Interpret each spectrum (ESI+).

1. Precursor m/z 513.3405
125.096	25 (C8H13O+),
153.091	15 (C9H13O2+),
171.102	87 (C9H15O3+),
189.112	15 (C9H17O4+),
221.154	21 (C14H21O2+),
239.164	37 (C14H23O3+),
257.175	76 (C14H25O4+),
409.258	23 (C23H37O6+ loss of C5H12O2),
427.269	57 (C23H39O7+ loss of C5H10O),
513.342	100 (C28H49O8+ (precursor))
Best ion formula, uncertain: C28H49O8+. (p = 0.90). Observed at 3.4 min.

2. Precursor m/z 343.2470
97.101	4 (C7H13+),
125.096	13 (C8H13O+),
153.091	2 (C9H13O2+ loss of C10H22O3),
171.102	49 (C9H15O3+ loss of C10H20O2),
189.112	8 (C9H17O4+ loss of C10H18O),
221.154	9,
239.164	13 (C14H23O3+ loss of C5H12O2),
257.175	30 (C14H25O4+ loss of C5H10O),
343.248	100 (C19H35O5+ (precursor))
Formula C19H34O5 ([M+H]+), rings plus double bonds: 3. No structure assigned. Observed at 3.6 min.

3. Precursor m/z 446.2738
119.086	5 (C9H11+),
171.102	8 (C9H15O3+),
229.143	14 (C12H21O4+),
257.175	24 (C14H25O4+ loss of C8H15NO4),
297.206	6 (C17H29O4+ loss of C5H11NO4),
315.216	10 (C17H31O5+ loss of C5H9NO3),
429.247	100 (C22H37O8+ loss of NH3)
Best ion formula, uncertain: C22H40NO8+. This ion alone may not settle the call. (p = 0.89). Observed at 4.8 min.

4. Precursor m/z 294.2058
161.096	18 (C11H13O+ loss of C6H15NO2),
175.111	4 (C12H15O+ loss of C5H13NO2),
203.106	39,
221.117	100 (C13H17O3+ loss of C4H11N)
Ion formula C17H28NO3+; adduct and structure open. (p = 1.00). Observed at 5.2 min.

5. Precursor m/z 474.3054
125.060	6 (C7H9O2+),
143.070	4 (C7H11O3+),
171.101	8 (C9H15O3+),
201.112	5 (C10H17O4+),
211.133	4 (C12H19O3+),
229.143	15 (C12H21O4+),
257.174	9 (C14H25O4+),
371.206	5 (C19H31O7+ loss of C5H13NO),
399.237	10 (C21H35O7+ loss of C3H9NO),
457.279	100 (C24H41O8+ loss of NH3)
Formula C24H40O8 ([M+NH4]+), rings plus double bonds: 5. No structure assigned. Observed at 5.4 min.

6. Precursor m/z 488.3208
157.086	6 (C8H13O3+),
171.102	7 (C9H15O3+),
215.128	5 (C11H19O4+),
229.143	5 (C12H21O4+),
243.159	6 (C13H23O4+),
257.175	10 (C14H25O4+),
385.222	6 (C20H33O7+ loss of C5H13NO),
413.253	11 (C22H37O7+ loss of C3H9NO),
471.295	100 (C25H43O8+ loss of NH3)
Level 4: C25H42O8 | [M+NH4]+. Observed at 5.8 min.

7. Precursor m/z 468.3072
104.099	15,
184.074	32 (C5H15NO4P+),
450.297	100 (C22H45NO6P+ loss of H2O)
Ion formula C22H47NO7P+; adduct and structure open. Likely class: Glycerophospholipids. (p = 0.92). Observed at 6.1 min.

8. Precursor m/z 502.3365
171.102	13 (C9H15O3+),
229.143	10 (C12H21O4+),
239.164	4 (C14H23O3+),
257.175	12 (C14H25O4+),
297.206	5 (C17H29O4+),
399.238	8 (C21H35O7+ loss of C5H13NO),
427.269	14 (C23H39O7+ loss of C3H9NO),
485.311	100 (C26H45O8+ loss of NH3)
Ion C26H48NO8+, likely [M+NH4]+ of C26H44O8; structure open. (p = 0.95). Observed at 6.2 min.

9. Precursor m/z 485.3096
125.096	32 (C8H13O+),
153.091	19 (C9H13O2+),
171.102	85 (C9H15O3+),
211.133	25 (C12H19O3+),
229.143	58 (C12H21O4+),
239.164	29 (C14H23O3+),
257.175	60 (C14H25O4+),
399.237	32 (C21H35O7+ loss of C5H10O),
427.269	21 (C23H39O7+ loss of C3H6O),
485.311	100 (C26H45O8+ (precursor))
Best ion formula, uncertain: C26H45O8+. (p = 0.70). Observed at 6.2 min.

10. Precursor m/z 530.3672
171.101	15 (C9H15O3+),
239.164	7 (C14H23O3+),
257.174	18 (C14H25O4+),
409.258	4,
427.268	24 (C23H39O7+ loss of C5H13NO),
513.342	100 (C28H49O8+ loss of NH3)
Ion C28H52NO8+, likely [M+NH4]+ of C28H48O8; structure open. (p = 0.84). Observed at 6.9 min.
Structure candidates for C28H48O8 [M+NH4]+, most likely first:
CC1(C)COC(=O)CCCCCCCC(=O)OCC(C)(C)COC(=O)CCCCCCCC(=O)OC1 (in silico) 0.14
other 0.86

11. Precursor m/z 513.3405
125.096	26 (C8H13O+),
153.091	14 (C9H13O2+),
171.102	92 (C9H15O3+),
189.112	16 (C9H17O4+),
221.154	21 (C14H21O2+),
239.164	38 (C14H23O3+),
257.175	79 (C14H25O4+),
409.259	23 (C23H37O6+ loss of C5H12O2),
427.269	59 (C23H39O7+ loss of C5H10O),
513.342	100 (C28H49O8+ (precursor))
Best ion formula, uncertain: C28H49O8+. (p = 0.90). Observed at 7.0 min.

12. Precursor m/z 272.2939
244.263	40 (C15H34NO+ loss of C2H4),
254.248	16,
272.294	100 (C17H38NO+ (precursor))
Ion formula C17H38NO+; adduct and structure open. (p = 0.93). Observed at 7.2 min.

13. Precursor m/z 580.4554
104.070	5,
221.117	9 (C13H17O3+),
265.143	4 (C15H21O4+),
321.206	81 (C19H29O4+),
398.253	26 (C21H36NO6+ loss of C13H26),
580.456	100 (C34H62NO6+ (precursor))
Precursor ion composition C34H62NO6+; no structure assigned. Observed at 8.4 min.

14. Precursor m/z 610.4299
141.018	7 (C6H5O4+),
151.075	100 (C9H11O2+),
175.075	6 (C11H11O2+),
417.372	11 (C28H49O2+ loss of C6H11NO6),
482.375	10 (C32H50O3+•)
Ion C34H60NO8+, likely [M+NH4]+ of C34H56O8; structure open. (p = 0.99). Observed at 9.4 min.
Structure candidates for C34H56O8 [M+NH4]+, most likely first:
Cc1c(OC2OC(C(=O)O)C(O)C(O)C2O)cc2c(c1C)OC(C)(CCCC(C)CCCC(C)CCCC(C)C)CC2 (in silico) 0.18
Cc1cc(OC2OC(C(=O)O)C(O)C(O)C2O)c(C)c2c1OC(C)(CCCC(C)CCCC(C)CCCC(C)C)CC2 (in silico) 0.03
other 0.79

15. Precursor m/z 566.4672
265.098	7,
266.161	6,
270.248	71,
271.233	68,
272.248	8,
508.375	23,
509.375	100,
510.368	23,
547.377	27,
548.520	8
No confident match or formula. Observed at 14.2 min.

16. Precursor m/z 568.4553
197.081	5 (C10H13O4+),
297.170	6 (C16H25O5+),
298.310	60 (C19H40NO+),
299.314	3,
568.457	100 (C33H62NO6+ (precursor))
Level 4: C33H61NO6 | [M+H]+. Observed at 15.3 min.

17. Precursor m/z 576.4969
219.174	10 (C15H23O+),
298.310	32 (C19H40NO+),
305.211	2 (C19H29O3+),
576.498	100 (C36H66NO4+ (precursor))
Level 4: C36H66NO4+. Observed at 17.1 min.

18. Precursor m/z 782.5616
146.982	82 (C2H5NaO4P+),
184.073	100,
467.253	5 (C23H41NaO6P+),
577.518	36 (C37H69O4+),
578.522	8,
599.500	44,
600.504	10,
723.493	10 (C39H73NaO8P+ loss of C3H9N)
Ion formula C42H82NNaO8P+; adduct and structure open. Likely class: Glycerophospholipids. (p = 0.97). Observed at 20.3 min.

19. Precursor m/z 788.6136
184.073	100 (C5H15NO4P+)
[M+H]+ of PC 36:1, C44H86NO8P (rule-based lipid annotation). Observed at 21.7 min.

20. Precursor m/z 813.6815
146.982	6,
184.073	100 (C5H15NO4P+),
689.590	5,
796.575	13
[M+H]+ of SM 42:2;O2, C47H93N2O6P. (p = 0.96). Observed at 22.7 min.

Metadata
Organism or sample type: Homo sapiens
Study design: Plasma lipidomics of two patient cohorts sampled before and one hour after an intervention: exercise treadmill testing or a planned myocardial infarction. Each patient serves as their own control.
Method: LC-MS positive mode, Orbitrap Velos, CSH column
Extract: modified Folch chloroform/methanol
Material: plasma
Project: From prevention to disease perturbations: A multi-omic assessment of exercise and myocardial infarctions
